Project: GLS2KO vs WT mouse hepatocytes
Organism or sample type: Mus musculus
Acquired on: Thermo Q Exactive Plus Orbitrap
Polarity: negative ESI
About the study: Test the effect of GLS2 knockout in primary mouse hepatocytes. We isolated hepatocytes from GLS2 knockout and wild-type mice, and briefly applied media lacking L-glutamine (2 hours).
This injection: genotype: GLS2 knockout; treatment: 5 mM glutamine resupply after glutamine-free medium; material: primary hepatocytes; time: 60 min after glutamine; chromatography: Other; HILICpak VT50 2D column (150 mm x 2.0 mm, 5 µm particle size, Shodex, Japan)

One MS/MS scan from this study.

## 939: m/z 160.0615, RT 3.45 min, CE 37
(59.0135, 100) C2H3O2-, (74.0247, 22) C2H4NO2- (C4H6O2 lost), (90.9427, 13), (138.0627, 14)

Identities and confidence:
939 (160.0615): Ion formula C6H10NO4-; adduct and structure open.
